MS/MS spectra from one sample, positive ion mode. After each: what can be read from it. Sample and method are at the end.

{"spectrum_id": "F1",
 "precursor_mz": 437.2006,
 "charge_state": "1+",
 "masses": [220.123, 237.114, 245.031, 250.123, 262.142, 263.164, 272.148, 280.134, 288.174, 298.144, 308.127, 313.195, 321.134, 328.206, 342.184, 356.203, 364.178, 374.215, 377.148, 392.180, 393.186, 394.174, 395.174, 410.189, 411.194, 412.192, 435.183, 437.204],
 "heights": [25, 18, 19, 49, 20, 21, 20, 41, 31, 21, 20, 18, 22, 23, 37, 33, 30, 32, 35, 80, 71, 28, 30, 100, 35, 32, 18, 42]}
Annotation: Ion C26H30ClN2O2+, likely [M+H]+ of C26H29ClN2O2; structure open. (p = 0.91). RT 4.5 min.
Annotated peaks: 237.114 C13H18ClN2+; 250.123 C17H16NO+; 280.134 C18H18NO2+; 313.195 C24H25+; 321.134 C17H22ClN2O2+; 328.206 C24H26N+; 342.184 C24H24NO+; 356.203 C25H26NO+; 392.180 C25H27ClNO+; 410.189 C25H29ClNO2+; 437.204 precursor
Candidates for C26H29ClN2O2 [M+H]+, with the chance of each: ambiguine E isonitrile, [C-]#[N+]C12C3OC3C(C)(C)c3[nH]c4cccc5c4c3C1(O)C(CC(Cl)C2(C)C=C)C5(C)C, p=25%; Fischambiguine B, [C-]#[N+]C12C(C)(C=C)C(Cl)CC3C(C)(C)c4cccc5[nH]c(c(c45)C31O)C(C)(C)C21CO1, p=14%; [C-]#[N+]C12C(C)(C)C3OC3c3[nH]c4cccc5c4c3C1(O)C(CC(Cl)C2(C)C=C)C5(C)C, p=9%; something else, p=52%

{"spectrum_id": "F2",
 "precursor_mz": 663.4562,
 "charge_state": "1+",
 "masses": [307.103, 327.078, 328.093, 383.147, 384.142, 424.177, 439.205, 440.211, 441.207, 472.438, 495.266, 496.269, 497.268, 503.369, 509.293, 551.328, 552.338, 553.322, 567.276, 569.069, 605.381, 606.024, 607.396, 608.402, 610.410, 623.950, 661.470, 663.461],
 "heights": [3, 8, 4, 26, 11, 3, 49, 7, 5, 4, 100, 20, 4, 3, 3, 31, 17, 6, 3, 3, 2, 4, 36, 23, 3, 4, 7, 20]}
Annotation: [M+H]+ of Tris(2,4-di-tert-butylphenyl)phosphate (C42H63O4P); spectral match. CC(C)(C)c1ccc(OP(=O)(Oc2ccc(C(C)(C)C)cc2C(C)(C)C)Oc2ccc(C(C)(C)C)cc2C(C)(C)C)c(C(C)(C)C)c1. (Organic acids and derivatives / Organic phosphoric acids and derivatives). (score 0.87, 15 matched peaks). RT 5.7 min.
Annotated peaks: 439.205 C26H32O4P+; 495.266 C30H40O4P+; 551.328 C34H48O4P+; 607.396 C38H56O4P+; 663.461 precursor

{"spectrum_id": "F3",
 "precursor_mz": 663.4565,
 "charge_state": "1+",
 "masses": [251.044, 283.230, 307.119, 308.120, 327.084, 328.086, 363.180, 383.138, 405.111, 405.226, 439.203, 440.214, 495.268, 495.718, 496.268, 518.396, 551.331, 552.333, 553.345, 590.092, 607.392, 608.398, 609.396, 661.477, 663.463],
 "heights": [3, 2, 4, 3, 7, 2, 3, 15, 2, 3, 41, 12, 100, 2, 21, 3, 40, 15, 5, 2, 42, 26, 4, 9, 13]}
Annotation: Putatively Tris(2,4-di-tert-butylphenyl)phosphate (C42H63O4P, [M+H]+): CC(C)(C)c1ccc(OP(=O)(Oc2ccc(C(C)(C)C)cc2C(C)(C)C)Oc2ccc(C(C)(C)C)cc2C(C)(C)C)c(C(C)(C)C)c1. (Organic phosphoric acids and derivatives). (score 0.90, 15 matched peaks). RT 5.7 min.
Annotated peaks: 383.138 C22H24O4P+; 439.203 C26H32O4P+; 495.268 C30H40O4P+; 551.331 C34H48O4P+; 607.392 C38H56O4P+

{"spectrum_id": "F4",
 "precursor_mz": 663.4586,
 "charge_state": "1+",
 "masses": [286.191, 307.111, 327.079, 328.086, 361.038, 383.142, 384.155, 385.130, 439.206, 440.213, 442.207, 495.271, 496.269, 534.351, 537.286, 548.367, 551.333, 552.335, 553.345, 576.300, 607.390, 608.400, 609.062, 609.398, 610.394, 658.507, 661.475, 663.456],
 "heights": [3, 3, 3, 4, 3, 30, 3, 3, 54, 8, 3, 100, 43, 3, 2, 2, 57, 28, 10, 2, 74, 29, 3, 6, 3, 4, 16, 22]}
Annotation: Tris(2,4-di-tert-butylphenyl)phosphate, C42H63O4P, [M+H]+, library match (level 2). SMILES CC(C)(C)c1ccc(OP(=O)(Oc2ccc(C(C)(C)C)cc2C(C)(C)C)Oc2ccc(C(C)(C)C)cc2C(C)(C)C)c(C(C)(C)C)c1. Belongs to Organic phosphoric acids and derivatives. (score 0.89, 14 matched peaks). RT 5.7 min.
Annotated peaks: 383.142 C22H24O4P+; 439.206 C26H32O4P+; 551.333 C34H48O4P+; 607.390 C38H56O4P+; 663.456 precursor

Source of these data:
Instrument: microQTOF
Sample metadata: material: Scytonemin A; method: microQTOF; run type: standard
Title: Freshwater Cyanobacteria Standards University of Hawaii at Manoa
Tags: Freshwater Cultured Cyanobacteria
